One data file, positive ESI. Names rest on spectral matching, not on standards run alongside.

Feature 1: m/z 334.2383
#1 91.0547/100 [C7H7+]
#2 135.1181/8
#3 137.0492/2
#4 171.0669/3
#5 199.1328/6 [C11H19O3+ (loss of C9H13N)]
#6 242.1775/20
#7 334.2411/17 [C20H32NO3+ precursor]
The ion is C20H32NO3+. Confidence 1.00. Observed at 277 s.
Ranked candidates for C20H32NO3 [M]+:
  C[N+](C)(CCCCC(=O)CCCCCC(=O)O)Cc1ccccc1 (in silico) (11%)
  none of these (89%)

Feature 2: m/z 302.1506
#1 70.0651/38
#2 114.0551/26
#3 116.0707/24
#4 125.0711/5
#5 130.0653/17
#6 132.0810/33 [C9H10N+ (loss of C7H10N2O3)]
#7 144.0811/18 [C10H10N+ (loss of C6H10N2O3)]
#8 159.0920/100 [C10H11N2+ (loss of C6H9NO3)]
#9 160.0762/3
#10 170.0605/24 [C11H8NO+ (loss of C5H12N2O2)]
#11 171.0769/3
#12 172.0763/4
#13 285.1250/6
[M+H]+ of C16H19N3O3. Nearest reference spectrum trp-pro, NC(Cc1c[nH]c2ccccc12)C(=O)N1CCCC1C(=O)O; the fit is partial, so an isomer is as likely. (Carboxylic acids and derivatives). Observed at 214 s.

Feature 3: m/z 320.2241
#1 79.0539/3
#2 84.0810/3
#3 91.0541/100 [C7H7+]
#4 93.0698/4 [C7H9+]
#5 121.1012/11 [C9H13+ (loss of C10H17NO3)]
#6 167.1070/8 [C10H15O2+ (loss of C9H15NO)]
#7 185.1180/8 [C10H17O3+ (loss of C9H13N)]
#8 228.1603/19 [C12H22NO3+ (loss of C7H8)]
#9 320.2228/19 [C19H30NO3+ precursor]
The ion is C19H30NO3+. Confidence 1.00. Observed at 245 s.

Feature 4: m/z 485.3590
#1 84.0808/8 [C5H10N+]
#2 102.0913/100 [C5H12NO+]
#3 117.9287/4
#4 123.1165/7 [C9H15+]
#5 128.1068/6 [C7H14NO+]
#6 184.1699/66 [C11H22NO+]
#7 202.1068/10 [C9H16NO4+]
#8 302.1974/12
#9 385.2726/9 [C25H37O3+ (loss of CH12N2O3)]
#10 436.4055/5
#11 485.3611/33 [C26H49N2O6+ precursor]
Ion C26H49N2O6+, likely [M+H]+ of C26H48N2O6; structure open. Class: Piperidines. Confidence 0.98. Observed at 126 s.
Ranked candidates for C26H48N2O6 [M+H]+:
  CC1(C)CC(OC(=O)CCC(=O)OC2CC(C)(C)N(CCO)C(C)(C)C2)CC(C)(C)N1CCO (49%)
  CCON1C(C)(C)CC(OC(=O)CCC(=O)OC2CC(C)(C)N(OCC)C(C)(C)C2)CC1(C)C (5%)
  none of these (46%)

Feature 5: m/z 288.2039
#1 60.0556/25
#2 70.0650/100 [C4H8N+]
#3 71.0683/41
#4 72.0718/5
#5 72.0806/6 [C4H10N+]
#6 86.0596/3
#7 86.0962/5 [C5H12N+]
#8 88.0755/3
#9 93.8944/3
#10 98.0601/3
#11 112.0867/10 [C5H10N3+ (loss of C7H16N2O3)]
#12 113.0898/4
#13 115.0867/4 [C5H11N2O+ (loss of C7H15N3O2)]
#14 118.0751/4
#15 121.1216/3
#16 175.1190/7 [C6H15N4O2+ (loss of C6H11NO)]
#17 176.1225/11
#18 177.1239/11 [C7H17N2O3+ (loss of C5H9N3)]
#19 255.0938/3
#20 273.1831/4
Ion C12H26N5O3+, likely [M+H]+ of C12H25N5O3; structure open. Class: Carboxylic acids and derivatives. Confidence 0.99. Observed at 76 s.

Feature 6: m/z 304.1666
#1 72.0805/100 [C4H10N+]
#2 91.0545/3
#3 127.0867/3 [C6H11N2O+ (loss of C10H11NO2)]
#4 132.0809/2 [C9H10N+ (loss of C7H12N2O3)]
#5 144.0807/2 [C10H10N+ (loss of C6H12N2O3)]
#6 146.0599/16 [C9H8NO+ (loss of C7H14N2O2)]
#7 159.0922/5 [C10H11N2+ (loss of C6H11NO3)]
#8 180.8880/6
#9 188.0707/73 [C11H10NO2+ (loss of C5H12N2O)]
#10 205.0975/13 [C11H13N2O2+ (loss of C5H9NO)]
#11 208.8831/16
#12 226.8938/23
Formula C16H21N3O3, ion [M+H]+. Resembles Val-trp (CC(C)C(N)C(=O)NC(Cc1c[nH]c2ccccc12)C(=O)O) but not peak for peak; possibly an isomer. Belongs to Carboxylic acids and derivatives. Observed at 208 s.

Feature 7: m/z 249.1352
#1 67.0544/4 [C5H7+ (loss of C7H10N4O2)]
#2 81.0447/11 [C4H5N2+ (loss of C8H12N2O2)]
#3 81.0693/6 [C6H9+ (loss of C6H8N4O2)]
#4 95.0856/8 [C7H11+ (loss of C5H6N4O2)]
#5 114.9217/5
#6 122.0713/7 [C6H8N3+ (loss of C6H9NO2)]
#7 123.0797/8 [C8H11O+ (loss of C4H6N4O)]
#8 133.0287/7 [C8H5O2+ (loss of C4H12N4)]
#9 134.0718/8 [C7H8N3+ (loss of C5H9NO2)]
#10 137.0818/6 [C6H9N4+ (loss of C6H8O2)]
#11 148.0866/8 [C8H10N3+ (loss of C4H7NO2)]
#12 149.0953/7 [C10H13O+ (loss of C2H4N4O)]
#13 174.1029/32 [C10H12N3+ (loss of C2H5NO2)]
#14 176.0819/13 [C9H10N3O+ (loss of C3H7NO)]
#15 178.0982/10 [C9H12N3O+ (loss of C3H5NO)]
#16 204.9982/7
#17 219.1247/53 [C11H15N4O+ (loss of CH2O)]
#18 249.1356/100 [C12H17N4O2+ precursor]
Best ion formula, uncertain: C12H17N4O2+. Confidence 0.79. Observed at 84 s.

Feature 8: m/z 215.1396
#1 55.0543/6 [C4H7+ (loss of C6H12N2O3)]
#2 56.0494/4
#3 67.0541/30 [C5H7+ (loss of C5H12N2O3)]
#4 69.0698/3
#5 70.0652/3
#6 74.0963/6 [C4H12N+ (loss of C6H7NO3)]
#7 81.0698/6 [C6H9+ (loss of C4H10N2O3)]
#8 85.0396/100 [C3H5N2O+ (loss of C7H14O2)]
#9 95.0854/5 [C7H11+ (loss of C3H8N2O3)]
#10 107.0856/3
#11 109.1012/13 [C8H13+ (loss of C2H6N2O3)]
#12 122.9165/3
#13 124.1120/5 [C8H14N+ (loss of C2H5NO3)]
#14 126.1272/5 [C8H16N+ (loss of C2H3NO3)]
#15 152.1070/5 [C9H14NO+ (loss of CH5NO2)]
#16 169.1339/56 [C9H17N2O+ (loss of CH2O2)]
#17 179.1186/14 [C10H15N2O+ (loss of 2 H2O)]
#18 197.1289/29 [C10H17N2O2+ (loss of H2O)]
Ion C10H19N2O3+, likely [M+H]+ of C10H18N2O3; structure open. Confidence 0.99. Observed at 249 s.

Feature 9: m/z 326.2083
#1 70.0651/100 [C4H8N+]
#2 86.0963/6 [C5H12N+]
#3 116.0706/21 [C5H10NO2+]
#4 183.1498/39 [C10H19N2O+ (loss of C6H9NO3)]
#5 211.1450/8 [C11H19N2O2+ (loss of C5H9NO2)]
#6 229.1545/2
#7 289.7122/2
Ion C16H28N3O4+, likely [M+H]+ of C16H27N3O4; structure open. Confidence 0.98. Observed at 184 s.
Ranked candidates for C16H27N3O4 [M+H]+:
  Pro-Ile-Pro, CCC(C)C(NC(=O)C1CCCN1)C(=O)N1CCCC1C(=O)O (15%)
  Ile-Pro-Pro, CCC(C)C(N)C(=O)N1CCCC1C(=O)N1CCCC1C(=O)O (8%)
  Pro-Leu-Pro, CC(C)CC(NC(=O)C1CCCN1)C(=O)N1CCCC1C(=O)O (7%)
  none of these (70%)

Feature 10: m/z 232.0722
#1 81.0334/2
#2 84.0555/64 [C3H6N3+ (loss of C8H4O3)]
#3 110.0349/6 [C4H4N3O+ (loss of C7H6O2)]
#4 111.0440/4
#5 121.0284/100 [C7H5O2+ (loss of C4H5N3O)]
#6 128.0455/22 [C4H6N3O2+ (loss of C7H4O)]
Ion C11H10N3O3+, likely [M+H]+ of C11H9N3O3; structure open. Confidence 0.76. Observed at 150 s.

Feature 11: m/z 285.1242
#1 70.0649/100 [C4H8N+]
#2 114.0548/88 [C5H8NO2+ (loss of C11H9NO)]
#3 116.0704/2
#4 118.0649/3
#5 130.0650/39 [C9H8N+ (loss of C7H9NO3)]
#6 142.0650/3
#7 144.0807/39 [C10H10N+ (loss of C6H7NO3)]
#8 160.0757/3
#9 170.0602/52 [C11H8NO+ (loss of C5H9NO2)]
#10 172.0757/11 [C11H10NO+ (loss of C5H7NO2)]
The ion is C16H17N2O3+. Class: Carboxylic acids and derivatives. Confidence 0.99. Observed at 214 s.
Ranked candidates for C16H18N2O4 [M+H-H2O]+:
  O=C(O)C1CCCN1C(=O)C(O)Cc1c[nH]c2ccccc12 (in silico) (13%)
  none of these (87%)

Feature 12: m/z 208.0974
#1 55.9343/6
#2 67.0541/3
#3 94.0649/12 [C6H8N+ (loss of C5H6O3)]
#4 106.0650/4
#5 122.0599/8 [C7H8NO+ (loss of C4H6O2)]
#6 123.0678/7
#7 128.9508/3
#8 148.0762/2
#9 150.0550/100 [C8H8NO2+ (loss of C3H6O)]
#10 166.0865/10 [C9H12NO2+ (loss of C2H2O)]
#11 168.0658/3
#12 208.0975/11 [C11H14NO3+ precursor]
Ion C11H14NO3+, likely [M+H]+ of C11H13NO3; structure open. Confidence 0.94. Observed at 94 s.

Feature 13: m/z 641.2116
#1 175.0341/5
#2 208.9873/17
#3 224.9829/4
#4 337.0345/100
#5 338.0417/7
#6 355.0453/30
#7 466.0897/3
Not annotated. Observed at 202 s.

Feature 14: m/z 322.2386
#1 91.0542/100 [C7H7+]
#2 216.1577/2
#3 226.8955/3
#4 230.1760/21 [C12H24NO3+ (loss of C7H8)]
#5 322.2401/28 [C19H32NO3+ precursor]
The ion is C19H32NO3+. Confidence 1.00. Observed at 242 s.

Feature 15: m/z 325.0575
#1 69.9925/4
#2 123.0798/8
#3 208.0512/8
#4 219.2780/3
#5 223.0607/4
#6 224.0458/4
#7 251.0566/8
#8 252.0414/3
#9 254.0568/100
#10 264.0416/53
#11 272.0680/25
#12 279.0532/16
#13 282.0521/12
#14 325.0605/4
No annotation. Observed at 109 s.

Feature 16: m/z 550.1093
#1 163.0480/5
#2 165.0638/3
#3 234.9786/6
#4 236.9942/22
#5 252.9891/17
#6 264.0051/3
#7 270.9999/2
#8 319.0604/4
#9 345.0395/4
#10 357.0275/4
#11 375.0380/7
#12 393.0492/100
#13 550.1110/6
Unknown. Observed at 71 s.

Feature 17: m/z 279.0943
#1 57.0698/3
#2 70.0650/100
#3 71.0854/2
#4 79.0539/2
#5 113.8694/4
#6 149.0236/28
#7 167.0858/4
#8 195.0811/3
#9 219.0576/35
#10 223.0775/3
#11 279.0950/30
Not annotated. Observed at 99 s.

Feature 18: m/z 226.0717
#1 53.0387/2
#2 67.0543/10 [C5H7+ (loss of C5H5NO5)]
#3 94.0653/23 [C6H8N+ (loss of C4H4O5)]
#4 95.0493/3
#5 122.0602/34 [C7H8NO+ (loss of C3H4O4)]
#6 136.0760/3
#7 150.0552/100 [C8H8NO2+ (loss of C2H4O3)]
#8 166.0867/8
#9 168.0660/4 [C8H10NO3+ (loss of C2H2O2)]
#10 208.0973/3
Ion C10H12NO5+, likely [M+H]+ of C10H11NO5; structure open. Confidence 0.96. Observed at 82 s.

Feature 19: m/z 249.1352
#1 81.0444/18 [C4H5N2+ (loss of C8H12N2O2)]
#2 81.0699/5 [C6H9+ (loss of C6H8N4O2)]
#3 116.9631/4
#4 121.0757/5 [C7H9N2+ (loss of C5H8N2O2)]
#5 122.0712/14 [C6H8N3+ (loss of C6H9NO2)]
#6 123.0789/11 [C6H9N3+•]
#7 134.0713/6 [C7H8N3+ (loss of C5H9NO2)]
#8 137.0820/6 [C6H9N4+ (loss of C6H8O2)]
#9 148.0867/4 [C8H10N3+ (loss of C4H7NO2)]
#10 149.0940/4
#11 150.0535/4
#12 160.0872/6 [C9H10N3+ (loss of C3H7NO2)]
#13 171.0791/6 [C10H9N3+•]
#14 174.1026/32 [C10H12N3+ (loss of C2H5NO2)]
#15 176.0815/11 [C9H10N3O+ (loss of C3H7NO)]
#16 178.0978/5 [C9H12N3O+ (loss of C3H5NO)]
#17 186.1036/9
#18 203.1290/5 [C11H15N4+ (loss of CH2O2)]
#19 204.1146/7
#20 219.1244/55 [C11H15N4O+ (loss of CH2O)]
#21 231.1241/4 [C12H15N4O+ (loss of H2O)]
#22 249.1348/100 [C12H17N4O2+ precursor]
Best ion formula, uncertain: C12H17N4O2+. Confidence 0.79. Observed at 78 s.

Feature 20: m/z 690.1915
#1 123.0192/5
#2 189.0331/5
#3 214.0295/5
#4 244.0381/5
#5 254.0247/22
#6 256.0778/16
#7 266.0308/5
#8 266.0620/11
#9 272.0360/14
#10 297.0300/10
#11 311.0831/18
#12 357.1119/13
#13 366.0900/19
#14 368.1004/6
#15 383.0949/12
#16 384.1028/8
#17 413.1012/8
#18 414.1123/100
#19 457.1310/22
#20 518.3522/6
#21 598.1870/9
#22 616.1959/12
Unknown. Observed at 73 s.

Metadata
Species: Burkholderia
Acquired on: Orbitrap ID-X
This injection: genotype: empty vector control; extract: butanol; method: Orbitrap ID-X LC-MS/MS
Dataset: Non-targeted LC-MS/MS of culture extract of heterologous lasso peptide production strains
